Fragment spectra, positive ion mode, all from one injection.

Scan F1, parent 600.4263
- large (>50%): 81.071 [C6H9+]; 84.045; 95.086 [C7H11+]; 107.086 [C8H11+]; 109.102 [C8H13+]; 121.102 [C9H13+]; 135.117 [C10H15+]; 147.117 [C11H15+]; 149.132 [C11H17+]; 159.117 [C12H15+]
- medium (10-50%): 93.071 [C7H9+]; 102.055 [C4H8NO2+]; 105.070 [C8H9+]; 119.086 [C9H11+]; 133.101; 145.101; 161.133 [C12H17+]; 481.369
Assignment: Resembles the [M+H]+ spectrum of a known compound (C=C(C)C1CCC2(C(=O)OCC(N)(CO)CO)CCC3(C)C(CCC4C5(C)CCC(OC(C)=O)C(C)(C)C5CCC43C)C12, m/z 602.4415); the precursor differs by -H2. Formula C36H57NO6, [M+H]+. Treat the relationship as a lead only. tR 10.9 min.

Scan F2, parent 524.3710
- large (>50%): 104.107 [C5H14NO+]; 184.074 [C5H15NO4P+]
- medium (10-50%): 86.097 [C5H12N+]; 524.372 [C26H55NO7P+ (precursor)]
- small (<10%): 81.071; 95.086; 102.056; 109.102; 125.000 [C2H6O4P+]; 144.102 [C7H14NO2+]; 300.063; 442.353; 471.208; 506.361 [C26H53NO6P+ (loss of H2O)]
Assignment: Level 3: LPC 18:0 | C26H54NO7P | [M+H]+. Branching and the place of the chain on the backbone are not determined. tR 10.7 min.

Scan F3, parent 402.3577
- large (>50%): 283.263 [C18H35O2+]
- medium (10-50%): 89.060; 151.097 [C6H15O4+]; 305.269; 402.358 [C23H48NO4+ (precursor)]
- small (<10%): 85.102; 133.086
Assignment: Tentative composition C23H48NO4+. tR 10.3 min.

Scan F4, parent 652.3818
- large (>50%): 184.073 [C5H15NO4P+]
- medium (10-50%): 86.097 [C5H12N+]; 652.382 [C31H59NO11P+ (precursor)]
- small (<10%): 104.107; 125.000 [C2H6O4P+]
Assignment: Tentative composition C31H59NO11P+. tR 10.3 min.

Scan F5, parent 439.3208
- large (>50%): 353.248 [C24H33O2+ (loss of C5H10O)]; 439.322 [C29H43O3+ (precursor)]
- medium (10-50%): 95.086 [C7H11+]; 109.102 [C8H13+]; 297.186 [C20H25O2+]
- small (<10%): 81.071 [C6H9+]; 89.060; 93.070 [C7H9+]; 107.086 [C8H11+]; 109.065 [C7H9O+]; 121.101 [C9H13+]; 125.097 [C8H13O+]; 135.117 [C10H15+]; 149.132 [C11H17+]; 195.139 [C12H19O2+]; 267.176 [C19H23O+]; 327.197 [C21H27O3+]; 421.312 [C29H41O2+ (loss of H2O)]
Assignment: Tentative composition C29H43O3+. tR 11.1 min.

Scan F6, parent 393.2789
- large (>50%): 393.280 [C27H37O2+ (precursor)]
- medium (10-50%): 81.070 [C6H9+]; 95.086 [C7H11+]; 107.086 [C8H11+]; 109.102 [C8H13+]; 111.117 [C8H15+]; 121.102 [C9H13+]; 133.101; 173.096 [C12H13O+]; 199.112 [C14H15O+]; 225.127; 237.128 [C17H17O+]; 263.144 [C19H19O+]; 265.158; 281.153; 375.268; 376.321
- small (<10%): 213.128 [C15H17O+]
Assignment: Ion formula C27H37O2+; adduct and structure open. tR 11.0 min.

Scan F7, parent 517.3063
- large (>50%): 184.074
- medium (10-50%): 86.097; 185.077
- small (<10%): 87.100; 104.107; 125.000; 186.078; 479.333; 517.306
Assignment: No annotation. tR 10.7 min.

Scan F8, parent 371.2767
- large (>50%): 371.277 [C19H40NaO5+ (precursor)]
- medium (10-50%): 81.071 [C6H9+]; 109.102 [C8H13+]
- small (<10%): 79.055 [C6H7+]; 93.070 [C7H9+]; 95.086 [C7H11+]; 105.071 [C8H9+]; 107.086 [C8H11+]; 109.065 [C7H9O+]; 119.086 [C9H11+]; 121.066 [C8H9O+]; 121.102 [C9H13+]; 131.086 [C10H11+]; 133.102; 143.086; 145.101; 147.117 [C11H15+]; 159.117 [C12H15+]
Assignment: Likely formula C19H40O5 ([M+Na]+, ion C19H40NaO5+). Another ion of the same compound would help confirm this. tR 10.7 min.

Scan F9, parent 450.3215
- large (>50%): 143.070 [C7H11O3+]
- medium (10-50%): 83.050 [C5H7O+]; 95.086 [C7H11+]; 125.060 [C7H9O2+]; 135.117 [C10H15+]; 175.148 [C13H19+]
- small (<10%): 81.071 [C6H9+]; 93.070 [C7H9+]; 97.065 [C6H9O+]; 99.081 [C6H11O+]; 105.071 [C8H9+]; 107.086 [C8H11+]; 119.086 [C9H11+]; 121.102 [C9H13+]; 133.101; 199.148 [C15H19+]; 273.221 [C19H29O+]; 291.232 [C19H31O2+]
Assignment: Ion formula C26H44NO5+; adduct and structure open. tR 11.0 min.

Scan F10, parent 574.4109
- large (>50%): 159.117 [C12H15+]; 313.274 [C19H37O3+]
- medium (10-50%): 81.071 [C6H9+]; 84.045 [C4H6NO+]; 85.029 [C4H5O2+]; 95.086 [C7H11+]; 102.055 [C4H8NO2+]; 109.102 [C8H13+]; 135.117 [C10H15+]; 144.066 [C6H10NO3+]; 145.101; 147.117 [C11H15+]; 157.101 [C12H13+]; 173.133 [C13H17+]; 239.237 [C16H31O+]; 395.331 [C28H43O+]; 437.342 [C30H45O2+]; 455.352
Assignment: Ion formula C34H56NO6+; adduct and structure open. tR 10.7 min.

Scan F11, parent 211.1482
- large (>50%): 181.101 [C14H13+ (loss of C2H6)]; 196.125 [C15H16+•]; 211.148 [C16H19+ (precursor)]
- medium (10-50%): 105.070 [C8H9+]; 119.086 [C9H11+ (loss of C7H8)]; 141.070 [C11H9+ (loss of C5H10)]; 143.086 [C11H11+ (loss of C5H8)]; 155.086 [C12H11+ (loss of C4H8)]; 169.101 [C13H13+ (loss of C3H6)]; 183.117 [C14H15+ (loss of C2H4)]; 195.117 [C15H15+ (loss of CH4)]
- small (<10%): 91.055 [C7H7+]; 95.086 [C7H11+]; 129.070 [C10H9+ (loss of C6H10)]; 133.101; 154.078; 156.094; 167.085 [C13H11+ (loss of C3H8)]
Assignment: Ion formula C16H19+; adduct and structure open. tR 11.0 min.

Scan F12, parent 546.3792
- large (>50%): 84.045 [C4H6NO+]; 95.086 [C7H11+]; 427.321 [C28H43O3+]
- medium (10-50%): 81.071 [C6H9+]; 85.029 [C4H5O2+]; 93.070 [C7H9+]; 102.055 [C4H8NO2+]; 107.086 [C8H11+]; 109.102 [C8H13+]; 119.086 [C9H11+]; 121.101 [C9H13+]; 133.101; 135.117 [C10H15+]; 159.117 [C12H15+]; 161.133 [C12H17+]; 409.310 [C28H41O2+]; 445.331 [C28H45O4+]; 546.378 [C32H52NO6+ (precursor)]
Assignment: Ion formula C32H52NO6+; adduct and structure open. tR 11.1 min.

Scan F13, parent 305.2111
- large (>50%): 137.060 [C8H9O2+]
- medium (10-50%): 81.071 [C6H9+]; 111.044 [C6H7O2+]
- small (<10%): 95.086 [C7H11+]; 107.086 [C8H11+]; 109.065 [C7H9O+]; 109.102 [C8H13+]; 119.086 [C9H11+]; 125.060 [C7H9O2+]; 133.101; 147.117 [C11H15+]; 161.096 [C11H13O+]; 161.132 [C12H17+]; 175.112 [C12H15O+]; 231.211 [C17H27+ (loss of C2H2O3)]; 259.205; 273.185; 305.213 [C19H29O3+ (precursor)]
Assignment: Ion formula C19H29O3+; adduct and structure open. tR 10.4 min.

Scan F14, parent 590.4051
- large (>50%): 89.060; 133.086; 251.164 [C15H23O3+]
- medium (10-50%): 81.071 [C6H9+]; 84.045 [C4H6NO+]; 95.086 [C7H11+]; 102.055 [C4H8NO2+]; 104.107 [C5H14NO+]; 107.086 [C8H11+]; 121.065 [C8H9O+]; 149.133 [C11H17+]; 163.148 [C12H19+]; 173.133 [C13H17+]; 215.143 [C15H19O+]; 233.154 [C15H21O2+]; 247.206 [C17H27O+]; 291.232 [C19H31O2+]; 352.212 [C19H30NO5+]
Assignment: Ion formula C34H56NO7+; adduct and structure open. tR 10.7 min.

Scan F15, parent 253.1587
- large (>50%): 220.125 [C17H16+•]
- medium (10-50%): 156.094 [C12H12+•]; 170.109 [C13H14+•]; 171.117 [C13H15+ (loss of C5H6O)]; 183.117 [C14H15+ (loss of C4H6O)]; 194.109 [C15H14+•]; 195.117 [C15H15+ (loss of C3H6O)]; 209.133 [C16H17+ (loss of C2H4O)]; 211.148 [C16H19+ (loss of C2H2O)]; 235.148 [C18H19+ (loss of H2O)]; 253.159 [C18H21O+ (precursor)]
- small (<10%): 109.065 [C7H9O+]; 167.085 [C13H11+ (loss of C5H10O)]; 179.086 [C14H11+ (loss of C4H10O)]; 196.125; 205.101; 207.117 [C16H15+ (loss of C2H6O)]; 238.135
Assignment: Ion formula C18H21O+; adduct and structure open. tR 11.0 min.

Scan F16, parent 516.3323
- large (>50%): 81.071 [C6H9+]; 84.045 [C4H6NO+]; 85.029 [C4H5O2+]; 93.070 [C7H9+]; 95.086 [C7H11+]; 102.055 [C4H8NO2+]; 107.086 [C8H11+]; 135.117 [C10H15+]; 159.117 [C12H15+]; 184.074 [C9H12O4+•]; 397.274 [C26H37O3+]; 415.284
- medium (10-50%): 121.102 [C9H13+]; 145.101; 147.117 [C11H15+]; 149.133 [C11H17+]; 173.133 [C13H17+]; 201.128 [C14H17O+]
Assignment: Level 4: C30H46NO6+. tR 10.9 min.

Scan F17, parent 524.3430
- large (>50%): 313.274 [C19H37O3+]
- medium (10-50%): 81.071 [C6H9+]; 83.086 [C6H11+]; 95.086 [C7H11+]; 102.055; 109.102 [C8H13+]; 184.074 [C9H12O4+•]; 239.237 [C16H31O+]
- small (<10%): 85.102 [C6H13+]; 88.040; 93.071; 97.102 [C7H13+]; 123.117 [C9H15+]; 155.011; 257.248 [C16H33O2+]; 331.284 [C19H39O4+]; 339.289; 442.353
Assignment: Likely formula C25H46O10 ([M+NH4]+, ion C25H50NO10+). tR 10.6 min.
Chance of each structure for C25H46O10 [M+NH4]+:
- 0.15 CCCCCCCCCCCCCCCC(=O)OCC(O)COC1OC(C(=O)O)C(O)C(O)C1O (in silico)
- 0.05 CCCCCCCCCCCCCCCC(=O)OCC(CO)OC1OC(C(=O)O)C(O)C(O)C1O (in silico)
- 0.80 other

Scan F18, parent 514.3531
- large (>50%): 184.074 [C9H12O4+•]
- medium (10-50%): 84.045 [C4H6NO+]; 86.097 [C5H12N+]; 109.102 [C8H13+]; 236.149 [C10H22NO5+]
- small (<10%): 81.071 [C6H9+]; 93.070 [C7H9+]; 95.086 [C7H11+]; 105.070 [C8H9+]; 107.086 [C8H11+]; 119.086 [C9H11+]; 121.101 [C9H13+]; 127.112 [C8H15O+]; 133.102; 145.101; 147.117 [C11H15+]; 159.117 [C12H15+]; 173.133 [C13H17+]
Assignment: Precursor ion composition C31H48NO5+; no structure assigned. tR 11.0 min.

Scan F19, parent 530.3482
- large (>50%): 81.070 [C6H9+]; 84.045 [C4H6NO+]; 95.086 [C7H11+]; 145.101; 159.117 [C12H15+]
- medium (10-50%): 85.029 [C4H5O2+]; 93.071 [C7H9+]; 102.055 [C4H8NO2+]; 104.108 [C5H14NO+]; 107.086 [C8H11+]; 109.102 [C8H13+]; 119.086 [C9H11+]; 121.102 [C9H13+]; 135.117 [C10H15+]; 147.117 [C11H15+]; 157.102 [C12H13+]; 173.133 [C13H17+]; 411.330
Assignment: Ion formula C31H48NO6+; adduct and structure open. tR 11.0 min.

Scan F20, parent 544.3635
- large (>50%): 81.071 [C6H9+]; 84.045 [C4H6NO+]; 85.029 [C4H5O2+]; 93.070 [C7H9+]; 95.086 [C7H11+]; 102.056 [C4H8NO2+]; 107.086 [C8H11+]; 135.117 [C10H15+]; 159.117 [C12H15+]; 425.305 [C28H41O3+]
- medium (10-50%): 109.102 [C8H13+]; 121.102 [C9H13+]; 133.101; 145.101; 147.117 [C11H15+]; 173.133 [C13H17+]; 201.128 [C14H17O+]; 443.316 [C28H43O4+]
Assignment: Tentative composition C32H50NO6+. tR 11.0 min.

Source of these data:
Source given for the study: environmental samples
Mass spectrometer: Q Exactive
Preparation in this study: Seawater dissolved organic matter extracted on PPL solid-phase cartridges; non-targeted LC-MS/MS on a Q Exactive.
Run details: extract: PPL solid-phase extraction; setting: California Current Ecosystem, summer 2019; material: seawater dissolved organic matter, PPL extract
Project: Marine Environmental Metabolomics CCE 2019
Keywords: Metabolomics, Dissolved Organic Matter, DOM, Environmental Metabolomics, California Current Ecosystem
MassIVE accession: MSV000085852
